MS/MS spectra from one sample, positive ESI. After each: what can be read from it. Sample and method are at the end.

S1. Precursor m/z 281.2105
<peak mz="281.2105" i="100"/> <C17H29O3+ (precursor)>
<peak mz="263.2000" i="71"/> <C17H27O2+ loss of H2O>
<peak mz="151.1115" i="54"/> <C10H15O+>
<peak mz="99.0802" i="24"/>
<peak mz="137.0958" i="21"/> <C9H13O+>
<peak mz="109.1010" i="19"/> <C8H13+>
<peak mz="93.0697" i="17"/> <C7H9+>
<peak mz="95.0853" i="16"/> <C7H11+>
<peak mz="95.0489" i="16"/> <C6H7O+>
<peak mz="81.0699" i="14"/> <C6H9+>
<peak mz="79.0542" i="12"/> <C6H7+>
<peak mz="107.0853" i="11"/> <C8H11+>
<peak mz="119.0853" i="9"/> <C9H11+>
<peak mz="97.1010" i="9"/> <C7H13+>
<peak mz="165.1271" i="9"/> <C11H17O+>
<peak mz="91.0540" i="9"/> <C7H7+>
<peak mz="81.0335" i="9"/>
<peak mz="147.1164" i="8"/> <C11H15+>
Interpretation: Level 3: related to the [M+H]+ ion of 8-[3-oxo-2-[(E)-pent-2-enyl]cyclopenten-1-yl]octanoic acid, CCC=CCC1=C(CCCCCCCC(=O)O)CCC1=O, with -C (-12.0000 Da). Likely C17H28O3, observed as [M+H]+. The scaffold is a hypothesis. Retention 5.3 min.

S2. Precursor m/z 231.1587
<peak mz="125.0959" i="100"/> <C8H13O+>
<peak mz="83.0855" i="92"/> <C6H11+>
<peak mz="97.1011" i="82"/> <C7H13+>
<peak mz="107.0855" i="61"/> <C8H11+>
<peak mz="133.1007" i="56"/> <C10H13+ loss of C2H10O4>
<peak mz="111.0802" i="52"/> <C7H11O+>
<peak mz="147.1166" i="47"/> <C11H15+ loss of CH8O4>
<peak mz="93.0696" i="47"/> <C7H9+>
<peak mz="161.1323" i="37"/>
<peak mz="119.0852" i="35"/> <C9H11+>
<peak mz="213.2405" i="35"/>
<peak mz="91.0540" i="33"/> <C7H7+>
<peak mz="175.0962" i="30"/> <C8H15O4+ loss of C4H8>
<peak mz="203.1270" i="30"/> <C10H19O4+ loss of C2H4>
<peak mz="81.0698" i="29"/> <C6H9+>
<peak mz="95.0851" i="27"/> <C7H11+>
<peak mz="175.1483" i="27"/>
<peak mz="135.0800" i="26"/> <C9H11O+ loss of C3H12O3>
Interpretation: Ion C12H23O4+, likely [M+H]+ of C12H22O4; structure open. Retention 5.3 min.

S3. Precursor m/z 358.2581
<peak mz="85.0284" i="100"/> <C4H5O2+>
<peak mz="149.0957" i="82"/> <C10H13O+>
<peak mz="121.0645" i="30"/> <C8H9O+>
<peak mz="83.0856" i="27"/> <C6H11+>
<peak mz="111.0801" i="11"/> <C7H11O+>
<peak mz="84.0889" i="10"/>
<peak mz="112.0835" i="8"/>
<peak mz="207.1372" i="8"/>
<peak mz="299.2212" i="7"/> <C17H31O4+ loss of C2H5NO>
<peak mz="175.0959" i="7"/> <C8H15O4+>
<peak mz="176.0996" i="7"/>
<peak mz="109.1009" i="6"/> <C8H13+>
<peak mz="95.0854" i="6"/> <C7H11+>
<peak mz="127.1115" i="5"/> <C8H15O+>
<peak mz="81.0698" i="5"/> <C6H9+>
<peak mz="93.0697" i="5"/> <C7H9+>
<peak mz="109.0645" i="5"/> <C7H9O+>
<peak mz="157.0854" i="4"/>
Interpretation: Level 3: CAR 12:1;O | C19H35NO5 | [M+H]+. Retention 5.3 min.

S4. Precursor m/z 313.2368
<peak mz="113.0958" i="100"/> <C7H13O+>
<peak mz="85.1011" i="99"/> <C6H13+>
<peak mz="95.0853" i="68"/> <C7H11+>
<peak mz="313.2381" i="54"/> <C18H33O4+ (precursor)>
<peak mz="81.0699" i="53"/> <C6H9+>
<peak mz="109.1009" i="47"/> <C8H13+>
<peak mz="97.1010" i="32"/> <C7H13+>
<peak mz="203.1790" i="28"/> <C15H23+>
<peak mz="123.1166" i="26"/> <C9H15+>
<peak mz="83.0855" i="26"/> <C6H11+>
<peak mz="93.0696" i="20"/> <C7H9+>
<peak mz="133.1010" i="17"/> <C10H13+>
<peak mz="147.1166" i="17"/> <C11H15+>
<peak mz="257.2112" i="16"/> <C15H29O3+ loss of C3H4O>
<peak mz="107.0855" i="16"/> <C8H11+>
<peak mz="91.0540" i="16"/> <C7H7+>
<peak mz="121.1007" i="15"/> <C9H13+>
<peak mz="111.0803" i="14"/> <C7H11O+>
Interpretation: Ion C18H33O4+, likely [M+H]+ of C18H32O4; structure open. Retention 5.3 min.

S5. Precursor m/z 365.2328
<peak mz="193.1219" i="100"/> <C12H17O2+>
<peak mz="365.2302" i="19"/> <C21H33O5+ (precursor)>
<peak mz="291.1946" i="12"/> <C18H27O3+ loss of C3H6O2>
<peak mz="165.0908" i="11"/> <C10H13O2+>
<peak mz="93.0697" i="9"/> <C7H9+>
<peak mz="107.0853" i="8"/> <C8H11+>
<peak mz="121.1009" i="6"/> <C9H13+>
<peak mz="99.0801" i="6"/> <C6H11O+>
<peak mz="81.0696" i="6"/> <C6H9+>
<peak mz="109.1009" i="5"/> <C8H13+>
<peak mz="95.0854" i="5"/> <C7H11+>
<peak mz="79.0542" i="5"/> <C6H7+>
<peak mz="135.1164" i="4"/>
<peak mz="135.0799" i="4"/>
<peak mz="119.0851" i="4"/>
<peak mz="245.1891" i="4"/>
<peak mz="105.0695" i="4"/>
<peak mz="133.1009" i="4"/>
Interpretation: Composition C21H33O5+; not identified further. Retention 5.4 min.

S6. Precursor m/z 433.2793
<peak mz="125.0958" i="100"/> <C8H13O+>
<peak mz="97.1010" i="64"/> <C7H13+>
<peak mz="217.1429" i="58"/> <C11H21O4+>
<peak mz="189.1116" i="56"/> <C9H17O4+>
<peak mz="153.0907" i="33"/> <C9H13O2+>
<peak mz="107.0853" i="27"/> <C8H11+>
<peak mz="415.2691" i="27"/> <C22H39O7+ loss of H2O>
<peak mz="135.0800" i="23"/> <C9H11O+>
<peak mz="227.1272" i="17"/> <C12H19O4+>
<peak mz="83.0854" i="17"/> <C6H11+>
<peak mz="171.1013" i="14"/> <C9H15O3+>
<peak mz="369.2278" i="12"/> <C20H33O6+ loss of C2H8O2>
<peak mz="171.1380" i="10"/> <C10H19O2+>
<peak mz="93.0698" i="10"/> <C7H9+>
<peak mz="143.1064" i="10"/> <C8H15O2+>
<peak mz="79.0541" i="9"/> <C6H7+>
<peak mz="81.0698" i="8"/> <C6H9+>
<peak mz="109.1010" i="5"/> <C8H13+>
Interpretation: Best ion formula, uncertain: C22H41O8+. Retention 5.4 min.

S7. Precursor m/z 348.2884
<peak mz="348.2889" i="100"/> <C22H38NO2+ (precursor)>
<peak mz="135.0437" i="50"/> <C8H7O2+>
<peak mz="212.2368" i="42"/> <C14H30N+>
<peak mz="135.0801" i="38"/> <C9H11O+>
<peak mz="214.2524" i="21"/> <C14H32N+>
<peak mz="117.0696" i="11"/> <C9H9+>
<peak mz="119.0853" i="8"/> <C9H11+>
<peak mz="91.0539" i="2"/> <C7H7+>
<peak mz="93.0697" i="2"/> <C7H9+>
<peak mz="120.0807" i="2"/>
Interpretation: Composition C22H38NO2+; not identified further. Retention 5.5 min.

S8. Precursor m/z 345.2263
<peak mz="83.0855" i="100"/> <C6H11+>
<peak mz="125.0958" i="88"/> <C8H13O+>
<peak mz="97.1010" i="64"/> <C7H13+>
<peak mz="111.0802" i="61"/> <C7H11O+>
<peak mz="203.1273" i="57"/> <C10H19O4+>
<peak mz="139.0750" i="42"/> <C8H11O2+>
<peak mz="217.1429" i="39"/> <C11H21O4+>
<peak mz="157.0856" i="35"/> <C8H13O3+>
<peak mz="107.0853" i="26"/> <C8H11+>
<peak mz="129.0907" i="23"/> <C7H13O2+>
<peak mz="135.0801" i="18"/> <C9H11O+>
<peak mz="175.0961" i="17"/> <C8H15O4+>
<peak mz="153.0907" i="16"/> <C9H13O2+>
<peak mz="93.0696" i="15"/> <C7H9+>
<peak mz="79.0543" i="12"/> <C6H7+>
<peak mz="95.0853" i="12"/> <C7H11+>
<peak mz="81.0699" i="11"/> <C6H9+>
<peak mz="157.1221" i="11"/> <C9H17O2+>
Interpretation: Ion C18H33O6+, likely [M+H]+ of C18H32O6; structure open. Class: Fatty Acyls. Retention 5.5 min.

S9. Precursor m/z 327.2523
<peak mz="95.0853" i="100"/> <C7H11+>
<peak mz="83.0854" i="97"/> <C6H11+>
<peak mz="81.0699" i="88"/> <C6H9+>
<peak mz="327.2528" i="88"/> <C19H35O4+ (precursor)>
<peak mz="271.2263" i="67"/> <C16H31O3+ loss of C3H4O>
<peak mz="109.1010" i="62"/> <C8H13+>
<peak mz="97.1010" i="60"/> <C7H13+>
<peak mz="85.0647" i="52"/> <C5H9O+>
<peak mz="268.2628" i="48"/>
<peak mz="111.0802" i="40"/> <C7H11O+>
<peak mz="123.1164" i="38"/> <C9H15+>
<peak mz="93.0697" i="29"/> <C7H9+>
<peak mz="111.1166" i="29"/> <C8H15+>
<peak mz="135.1164" i="29"/> <C10H15+>
<peak mz="99.0802" i="29"/> <C6H11O+>
<peak mz="217.1949" i="28"/> <C16H25+>
<peak mz="147.1163" i="26"/> <C11H15+>
<peak mz="133.1011" i="26"/> <C10H13+>
Interpretation: Composition C19H35O4+; not identified further. Retention 5.5 min.

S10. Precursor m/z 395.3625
<peak mz="395.3624" i="100"/> <C24H47N2O2+ (precursor)>
<peak mz="197.2008" i="84"/> <C12H25N2+>
<peak mz="377.3520" i="50"/> <C24H45N2O+ loss of H2O>
<peak mz="180.1742" i="8"/> <C12H22N+>
<peak mz="198.1847" i="7"/> <C12H24NO+>
<peak mz="163.1476" i="3"/>
Interpretation: Best ion formula, uncertain: C24H47N2O2+. Retention 5.5 min.

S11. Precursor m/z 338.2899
<peak mz="89.0595" i="100"/>
<peak mz="321.2630" i="41"/> <C17H37O5+ loss of NH3>
<peak mz="133.0856" i="38"/>
<peak mz="85.1011" i="21"/> <C6H13+>
<peak mz="195.1225" i="18"/> <C8H19O5+>
<peak mz="292.1980" i="14"/>
<peak mz="151.0962" i="9"/> <C6H15O4+>
<peak mz="177.1114" i="8"/>
<peak mz="274.1871" i="8"/>
<peak mz="320.2294" i="6"/>
<peak mz="97.1008" i="6"/> <C7H13+>
<peak mz="109.1006" i="6"/> <C8H13+>
<peak mz="107.0851" i="6"/> <C8H11+>
<peak mz="81.0699" i="6"/> <C6H9+>
<peak mz="105.0700" i="6"/> <C8H9+>
<peak mz="83.0856" i="6"/> <C6H11+>
<peak mz="95.0853" i="6"/> <C7H11+>
Interpretation: Ion C17H40NO5+, likely [M+NH4]+ of C17H36O5; structure open. Class: Organooxygen compounds. Retention 5.5 min.
Structure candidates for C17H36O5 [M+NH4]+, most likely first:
0.34 2-[2-[2-(2-nonoxyethoxy)ethoxy]ethoxy]ethanol, CCCCCCCCCOCCOCCOCCOCCO
0.06 2-[2-[2-[2-(7-methyloctoxy)ethoxy]ethoxy]ethoxy]ethanol, CC(C)CCCCCCOCCOCCOCCOCCO
0.60 none of these

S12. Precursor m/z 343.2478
<peak mz="279.1951" i="100"/> <C17H27O3+ loss of C2H8O2>
<peak mz="153.0906" i="94"/> <C9H13O2+>
<peak mz="109.1010" i="47"/> <C8H13+>
<peak mz="81.0699" i="42"/> <C6H9+>
<peak mz="261.1842" i="39"/> <C17H25O2+ loss of C2H10O3>
<peak mz="95.0853" i="39"/> <C7H11+>
<peak mz="107.0852" i="27"/> <C8H11+>
<peak mz="93.0698" i="27"/> <C7H9+>
<peak mz="121.1008" i="26"/> <C9H13+>
<peak mz="97.1010" i="26"/> <C7H13+>
<peak mz="125.0957" i="21"/> <C8H13O+>
<peak mz="135.1162" i="18"/> <C10H15+>
<peak mz="79.0541" i="16"/> <C6H7+>
<peak mz="233.1897" i="15"/> <C16H25O+>
<peak mz="135.0799" i="15"/> <C9H11O+>
<peak mz="83.0854" i="15"/> <C6H11+>
<peak mz="133.1011" i="15"/> <C10H13+>
<peak mz="123.1166" i="14"/> <C9H15+>
Interpretation: Ion C19H35O5+, likely [M+H]+ of C19H34O5; structure open. Class: Fatty Acyls. Retention 5.6 min.

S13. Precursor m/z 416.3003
<peak mz="149.0959" i="100"/> <C10H13O+>
<peak mz="121.0646" i="33"/> <C8H9O+>
<peak mz="207.1376" i="12"/> <C13H19O2+>
<peak mz="147.0802" i="4"/> <C10H11O+>
<peak mz="189.1270" i="3"/>
Interpretation: Best ion formula, uncertain: C22H42NO6+. Retention 5.6 min.

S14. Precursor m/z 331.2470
<peak mz="125.0958" i="100"/> <C8H13O+>
<peak mz="97.1012" i="65"/> <C7H13+>
<peak mz="143.1064" i="33"/> <C8H15O2+>
<peak mz="107.0854" i="22"/> <C8H11+>
<peak mz="83.0855" i="15"/> <C6H11+>
<peak mz="81.0699" i="12"/> <C6H9+>
<peak mz="145.1011" i="10"/> <C11H13+>
<peak mz="121.1012" i="10"/> <C9H13+>
<peak mz="79.0544" i="10"/> <C6H7+>
<peak mz="93.0696" i="9"/> <C7H9+>
<peak mz="95.0853" i="9"/> <C7H11+>
<peak mz="121.0641" i="8"/> <C8H9O+>
<peak mz="171.1381" i="8"/> <C10H19O2+>
<peak mz="267.1939" i="8"/> <C16H27O3+ loss of C2H8O2>
<peak mz="149.0955" i="8"/> <C10H13O+>
<peak mz="193.0844" i="8"/>
<peak mz="175.1123" i="6"/> <C12H15O+>
<peak mz="313.2538" i="6"/>
Interpretation: Ion C18H35O5+, likely [M+H]+ of C18H34O5; structure open. Class: Fatty Acyls. Retention 5.6 min.
Structure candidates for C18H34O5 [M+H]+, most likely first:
0.09 CCOC(=O)CCCCCCCOC(=O)CCCCCCCO (in silico)
0.03 O=C(O)CCCCCCCCCOC(=O)CCCCCCCO (in silico)
0.88 none of these

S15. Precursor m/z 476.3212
<peak mz="243.1586" i="100"/> <C13H23O4+>
<peak mz="273.1690" i="92"/> <C14H25O5+>
<peak mz="123.1166" i="91"/> <C9H15+>
<peak mz="125.0958" i="84"/> <C8H13O+>
<peak mz="441.2839" i="76"/> <C24H41O7+ loss of H2O + NH3>
<peak mz="187.1324" i="62"/> <C10H19O3+>
<peak mz="97.1010" i="50"/> <C7H13+>
<peak mz="189.1118" i="49"/> <C9H17O4+>
<peak mz="227.1274" i="47"/> <C12H19O4+>
<peak mz="217.1431" i="43"/> <C11H21O4+>
<peak mz="81.0699" i="38"/> <C6H9+>
<peak mz="133.1010" i="36"/> <C10H13+>
<peak mz="107.0853" i="33"/> <C8H11+>
<peak mz="135.0801" i="24"/> <C9H11O+>
<peak mz="83.0856" i="23"/> <C6H11+>
<peak mz="153.0903" i="20"/> <C9H13O2+>
<peak mz="93.0697" i="20"/> <C7H9+>
<peak mz="171.1011" i="20"/> <C9H15O3+>
Interpretation: Ion C24H46NO8+, likely [M+NH4]+ of C24H42O8; structure open. Class: Glycerolipids. Retention 5.7 min.

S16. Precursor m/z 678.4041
<peak mz="227.1273" i="100"/> <C12H19O4+>
<peak mz="125.0958" i="83"/> <C8H13O+>
<peak mz="189.1116" i="62"/> <C9H17O4+>
<peak mz="97.1011" i="47"/> <C7H13+>
<peak mz="443.2628" i="36"/> <C23H39O8+>
<peak mz="109.1008" i="33"/> <C8H13+>
<peak mz="217.1430" i="31"/> <C11H21O4+>
<peak mz="427.2258" i="30"/>
<peak mz="173.1169" i="27"/> <C9H17O3+>
<peak mz="473.2748" i="25"/> <C24H41O9+>
<peak mz="399.2374" i="20"/> <C21H35O7+>
<peak mz="171.1012" i="20"/> <C9H15O3+>
<peak mz="107.0853" i="19"/> <C8H11+>
<peak mz="445.2423" i="19"/> <C22H37O9+>
<peak mz="153.0909" i="17"/> <C9H13O2+>
<peak mz="135.0801" i="17"/> <C9H11O+>
<peak mz="155.1062" i="16"/> <C9H15O2+>
<peak mz="643.3688" i="15"/> <C33H55O12+ loss of H2O + NH3>
Interpretation: Ion C33H60NO13+, likely [M+NH4]+ of C33H56O13; structure open. Retention 5.7 min.

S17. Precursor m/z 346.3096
<peak mz="211.2053" i="100"/> <C14H27O+>
<peak mz="346.3099" i="39"/> <C23H40NO+ (precursor)>
<peak mz="133.0645" i="17"/> <C9H9O+>
<peak mz="95.0854" i="13"/> <C7H11+>
<peak mz="91.0541" i="10"/> <C7H7+>
<peak mz="136.1120" i="8"/> <C9H14N+>
<peak mz="109.1010" i="7"/> <C8H13+>
<peak mz="81.0699" i="7"/> <C6H9+>
Interpretation: Ion C23H40NO+, likely [M]+ of C23H40NO; structure open. Class: Benzene and substituted derivatives. Retention 5.7 min.
Structure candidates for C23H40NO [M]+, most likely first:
0.17 CCCCCCCCCCC(=O)CCC[N+](C)(C)Cc1ccccc1 (in silico)
0.83 none of these

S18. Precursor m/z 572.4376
<peak mz="89.0596" i="100"/> <C4H9O2+>
<peak mz="133.0857" i="50"/> <C6H13O3+>
<peak mz="85.1011" i="24"/> <C6H13+>
<peak mz="177.1118" i="14"/> <C8H17O4+>
<peak mz="555.4094" i="8"/> <C28H59O10+ loss of NH3>
<peak mz="87.0438" i="7"/> <C4H7O2+>
<peak mz="415.2536" i="7"/> <C18H39O10+>
<peak mz="229.2159" i="5"/> <C14H29O2+>
<peak mz="97.1012" i="4"/> <C7H13+>
<peak mz="83.0854" i="4"/> <C6H11+>
<peak mz="117.0908" i="4"/> <C6H13O2+>
<peak mz="125.0958" i="4"/>
<peak mz="572.4329" i="3"/> <C28H62NO10+ (precursor)>
<peak mz="245.1382" i="3"/>
<peak mz="141.1634" i="3"/> <C10H21+>
Interpretation: Level 3: related to the [M+NH4]+ ion of Polidocanol, CCCCCCCCCCCCOCCOCCOCCOCCOCCOCCOCCOCCOCCO, with -C2H4 (-28.0313 Da). So [M+NH4]+ of C28H58O10. Suggests C2H4 fewer (chain two carbons shorter). The scaffold is a hypothesis. Retention 5.9 min.

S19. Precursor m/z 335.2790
<peak mz="89.0596" i="100"/>
<peak mz="133.0857" i="34"/>
<peak mz="195.1223" i="27"/> <C8H19O5+>
<peak mz="85.1011" i="22"/> <C6H13+>
<peak mz="289.1793" i="16"/>
<peak mz="191.1063" i="11"/>
<peak mz="151.0964" i="6"/> <C6H15O4+>
<peak mz="107.0701" i="6"/> <C4H11O3+>
<peak mz="93.0698" i="5"/> <C7H9+>
<peak mz="177.1120" i="5"/>
<peak mz="243.1738" i="4"/>
<peak mz="111.0803" i="4"/>
<peak mz="177.0905" i="4"/>
<peak mz="83.0854" i="4"/>
<peak mz="335.2797" i="3"/> <C18H39O5+ (precursor)>
<peak mz="95.0853" i="3"/>
Interpretation: Ion C18H39O5+, likely [M+H]+ of C18H38O5; structure open. Class: Organooxygen compounds. Retention 5.9 min.
Structure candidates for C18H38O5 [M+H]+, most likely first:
0.30 2-[2-[2-(2-decoxyethoxy)ethoxy]ethoxy]ethanol, CCCCCCCCCCOCCOCCOCCOCCO
0.07 2-[2-[2-[2-(3-methylnonoxy)ethoxy]ethoxy]ethoxy]ethanol, CCCCCCC(C)CCOCCOCCOCCOCCO
0.06 2-[2-[2-[2-(8-methylnonoxy)ethoxy]ethoxy]ethoxy]ethanol, CC(C)CCCCCCCOCCOCCOCCOCCO
0.03 2-[2-[2-[2-(7-methylnonoxy)ethoxy]ethoxy]ethoxy]ethanol, CCC(C)CCCCCCOCCOCCOCCOCCO
0.54 none of these

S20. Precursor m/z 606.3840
<peak mz="125.0958" i="100"/> <C8H13O+>
<peak mz="189.1117" i="84"/> <C9H17O4+>
<peak mz="97.1009" i="62"/> <C7H13+>
<peak mz="227.1273" i="61"/> <C12H19O4+>
<peak mz="571.3453" i="60"/> <C30H51O10+ loss of H2O + NH3>
<peak mz="83.0854" i="57"/> <C6H11+>
<peak mz="175.0964" i="42"/> <C8H15O4+>
<peak mz="111.0802" i="39"/> <C7H11O+>
<peak mz="355.2113" i="36"/> <C19H31O6+>
<peak mz="157.0861" i="31"/> <C8H13O3+>
<peak mz="107.0855" i="30"/> <C8H11+>
<peak mz="273.1689" i="29"/> <C14H25O5+>
<peak mz="245.1374" i="26"/> <C12H21O5+>
<peak mz="139.0750" i="26"/> <C8H11O2+>
<peak mz="259.1525" i="25"/> <C13H23O5+>
<peak mz="203.1272" i="25"/> <C10H19O4+>
<peak mz="217.1429" i="23"/> <C11H21O4+>
<peak mz="171.1015" i="21"/> <C9H15O3+>
Interpretation: Ion C30H56NO11+, likely [M+NH4]+ of C30H52O11; structure open. Retention 5.9 min.

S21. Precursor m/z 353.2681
<peak mz="95.0853" i="100"/> <C7H11+>
<peak mz="81.0699" i="96"/> <C6H9+>
<peak mz="109.1010" i="75"/> <C8H13+>
<peak mz="169.1221" i="68"/> <C10H17O2+>
<peak mz="353.2686" i="57"/> <C21H37O4+ (precursor)>
<peak mz="121.1009" i="44"/> <C9H13+>
<peak mz="135.1165" i="44"/> <C10H15+>
<peak mz="93.0696" i="41"/> <C7H9+>
<peak mz="279.2315" i="39"/>
<peak mz="183.1377" i="37"/> <C11H19O2+>
<peak mz="153.1270" i="36"/> <C10H17O+>
<peak mz="107.0853" i="36"/> <C8H11+>
<peak mz="79.0541" i="34"/> <C6H7+>
<peak mz="251.2371" i="33"/>
<peak mz="83.0854" i="28"/> <C6H11+>
<peak mz="127.1117" i="24"/>
<peak mz="123.1166" i="23"/> <C9H15+>
<peak mz="97.1006" i="20"/> <C7H13+>
Interpretation: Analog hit: FA 20:3 | [M+H]+ | delta +46.0055 | +CH2O2. Likely C21H36O4, observed as [M+H]+. The scaffold is a hypothesis. Retention 5.9 min.

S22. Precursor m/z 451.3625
<peak mz="89.0597" i="100"/>
<peak mz="133.0857" i="36"/>
<peak mz="85.1011" i="16"/> <C6H13+>
<peak mz="177.1118" i="8"/>
<peak mz="283.1743" i="4"/>
<peak mz="97.1012" i="3"/>
Interpretation: Ion C24H51O7+, likely [M+H]+ of C24H50O7; structure open. Class: Organooxygen compounds. Retention 6.0 min.
Structure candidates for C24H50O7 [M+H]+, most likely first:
0.30 Hexaethylene glycol monododecyl ether, CCCCCCCCCCCCOCCOCCOCCOCCOCCOCCO
0.70 none of these

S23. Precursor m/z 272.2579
<peak mz="255.2314" i="100"/> <C16H31O2+ loss of NH3>
<peak mz="272.2580" i="89"/> <C16H34NO2+ (precursor)>
<peak mz="254.2474" i="42"/> <C16H32NO+ loss of H2O>
<peak mz="95.0854" i="38"/> <C7H11+>
<peak mz="85.1011" i="23"/> <C6H13+>
<peak mz="81.0699" i="16"/> <C6H9+>
<peak mz="109.1010" i="15"/> <C8H13+>
<peak mz="123.1166" i="7"/> <C9H15+>
<peak mz="83.0856" i="6"/> <C6H11+>
<peak mz="211.2050" i="6"/> <C14H27O+ loss of C2H7NO>
<peak mz="97.1009" i="6"/> <C7H13+>
<peak mz="111.1165" i="4"/> <C8H15+>
Interpretation: Tentative: Myristoyl Ethanolamide (C16H33NO2, [M+H]+), C(CCCCCCCC)CCCCC(=O)NCCO, or a close isomer. Lipid shorthand: NAE 14:0. The spectrum does not place double bonds or branches. Belongs to Organic nitrogen compounds > Organonitrogen compounds. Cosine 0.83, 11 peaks. Retention 6.0 min.

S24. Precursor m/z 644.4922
<peak mz="89.0596" i="100"/> <C4H9O2+>
<peak mz="133.0856" i="42"/> <C6H13O3+>
<peak mz="85.1011" i="18"/> <C6H13+>
<peak mz="177.1117" i="13"/> <C8H17O4+>
<peak mz="87.0440" i="9"/> <C4H7O2+>
<peak mz="117.0907" i="7"/> <C6H13O2+>
<peak mz="627.4662" i="5"/> <C32H67O11+ loss of NH3>
<peak mz="97.1010" i="4"/> <C7H13+>
<peak mz="257.2469" i="4"/>
<peak mz="644.4941" i="4"/> <C32H70NO11+ (precursor)>
Interpretation: Composition C32H70NO11+; not identified further. Class: Organooxygen compounds. Retention 6.1 min.

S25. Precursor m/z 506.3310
<peak mz="273.1691" i="100"/> <C14H25O5+>
<peak mz="125.0958" i="88"/> <C8H13O+>
<peak mz="97.1010" i="55"/> <C7H13+>
<peak mz="471.2941" i="44"/> <C25H43O8+ loss of H2O + NH3>
<peak mz="227.1274" i="43"/> <C12H19O4+>
<peak mz="189.1117" i="43"/> <C9H17O4+>
<peak mz="217.1430" i="42"/> <C11H21O4+>
<peak mz="107.0853" i="26"/> <C8H11+>
<peak mz="153.0907" i="24"/> <C9H13O2+>
<peak mz="135.0801" i="22"/> <C9H11O+>
<peak mz="171.1011" i="18"/> <C9H15O3+>
<peak mz="83.0855" i="11"/> <C6H11+>
<peak mz="171.1376" i="8"/> <C10H19O2+>
<peak mz="79.0542" i="7"/> <C6H7+>
<peak mz="93.0697" i="7"/> <C7H9+>
<peak mz="443.2632" i="5"/> <C23H39O8+ loss of C2H9NO>
<peak mz="81.0698" i="5"/> <C6H9+>
<peak mz="109.1009" i="5"/> <C8H13+>
Interpretation: Ion C25H48NO9+, likely [M+NH4]+ of C25H44O9; structure open. Class: Glycerolipids. Retention 6.1 min.

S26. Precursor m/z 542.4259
<peak mz="89.0596" i="100"/> <C4H9O2+>
<peak mz="133.0857" i="57"/> <C6H13O3+>
<peak mz="85.1011" i="35"/> <C6H13+>
<peak mz="177.1118" i="17"/> <C8H17O4+>
<peak mz="327.2006" i="12"/> <C14H31O8+>
<peak mz="525.3987" i="10"/> <C27H57O9+ loss of NH3>
<peak mz="87.0439" i="6"/> <C4H7O2+>
<peak mz="243.2313" i="5"/> <C15H31O2+>
<peak mz="371.2278" i="4"/> <C16H35O9+>
<peak mz="97.1011" i="4"/> <C7H13+>
<peak mz="99.1165" i="4"/> <C7H15+>
<peak mz="221.1379" i="4"/> <C10H21O5+>
<peak mz="117.0908" i="3"/> <C6H13O2+>
<peak mz="287.2575" i="3"/>
Interpretation: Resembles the [M+NH4]+ spectrum of Polidocanol (CCCCCCCCCCCCOCCOCCOCCOCCOCCOCCOCCOCCOCCO, m/z 600.4681); the precursor differs by -C3H6O. Formula C27H56O9, [M+NH4]+. Treat the relationship as a lead only. Retention 6.2 min.

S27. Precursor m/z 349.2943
<peak mz="89.0596" i="100"/>
<peak mz="85.1011" i="42"/> <C6H13+>
<peak mz="133.0856" i="26"/>
<peak mz="151.0962" i="15"/> <C6H15O4+>
<peak mz="195.1221" i="11"/> <C8H19O5+>
<peak mz="349.2946" i="5"/> <C19H41O5+ (precursor)>
<peak mz="107.0702" i="5"/> <C4H11O3+>
<peak mz="209.1377" i="4"/> <C9H21O5+>
<peak mz="83.0853" i="3"/>
<peak mz="97.1011" i="3"/>
Interpretation: Composition C19H41O5+; not identified further. Class: Organooxygen compounds. Retention 6.2 min.

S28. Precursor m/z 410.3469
<peak mz="89.0596" i="100"/>
<peak mz="133.0857" i="48"/>
<peak mz="85.1011" i="38"/> <C6H13+>
<peak mz="393.3202" i="29"/> <C21H45O6+ loss of NH3>
<peak mz="239.1484" i="15"/> <C10H23O6+>
<peak mz="195.1224" i="12"/> <C8H19O5+>
<peak mz="177.1117" i="10"/>
<peak mz="253.1641" i="5"/> <C11H25O6+>
<peak mz="97.1010" i="4"/> <C7H13+>
<peak mz="243.2315" i="4"/>
<peak mz="151.0965" i="4"/>
<peak mz="83.0855" i="3"/>
Interpretation: Ion C21H48NO6+, likely [M+NH4]+ of C21H44O6; structure open. Class: Organooxygen compounds. Retention 6.3 min.
Structure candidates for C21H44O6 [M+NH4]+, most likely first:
0.11 2-[2-[2-[2-(2-undecoxyethoxy)ethoxy]ethoxy]ethoxy]ethanol, CCCCCCCCCCCOCCOCCOCCOCCOCCO
0.06 CCCCCCCCCCOCC(C)OCCOCCOCCOCCO (in silico)
0.05 CCCCCCCCCCOCCCOCCOCCOCCOCCO (in silico)
0.78 none of these

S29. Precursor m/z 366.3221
<peak mz="89.0596" i="100"/>
<peak mz="349.2941" i="37"/> <C19H41O5+ loss of NH3>
<peak mz="133.0858" i="32"/>
<peak mz="85.1011" i="27"/> <C6H13+>
<peak mz="91.0541" i="22"/> <C7H7+>
<peak mz="195.1224" i="22"/> <C8H19O5+>
<peak mz="119.0854" i="21"/> <C9H11+>
<peak mz="330.3143" i="18"/>
<peak mz="117.0698" i="16"/> <C9H9+>
<peak mz="151.0961" i="11"/> <C6H15O4+>
<peak mz="177.1124" i="8"/>
<peak mz="238.2525" i="8"/> <C16H32N+>
<peak mz="212.2369" i="7"/>
<peak mz="107.0701" i="5"/> <C4H11O3+>
<peak mz="153.0464" i="4"/>
<peak mz="274.2281" i="4"/>
<peak mz="209.1385" i="4"/>
<peak mz="97.1009" i="3"/>
Interpretation: Ion C19H44NO5+, likely [M+NH4]+ of C19H40O5; structure open. Class: Organooxygen compounds. Retention 6.3 min.
Structure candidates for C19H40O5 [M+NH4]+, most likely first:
0.23 2-[2-[2-(2-undecoxyethoxy)ethoxy]ethoxy]ethanol, CCCCCCCCCCCOCCOCCOCCOCCO
0.77 none of these

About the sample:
Source given for the study: Homo sapiens
Mass spectrometer: Q Exactive
Study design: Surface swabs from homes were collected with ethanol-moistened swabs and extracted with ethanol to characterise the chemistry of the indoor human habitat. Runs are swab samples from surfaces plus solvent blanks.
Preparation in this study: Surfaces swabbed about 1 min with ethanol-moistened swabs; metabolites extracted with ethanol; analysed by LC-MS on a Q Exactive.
Extract: ethanol
Setting: house
Material: surface swab
Project: Homechem LCMS data
Accession: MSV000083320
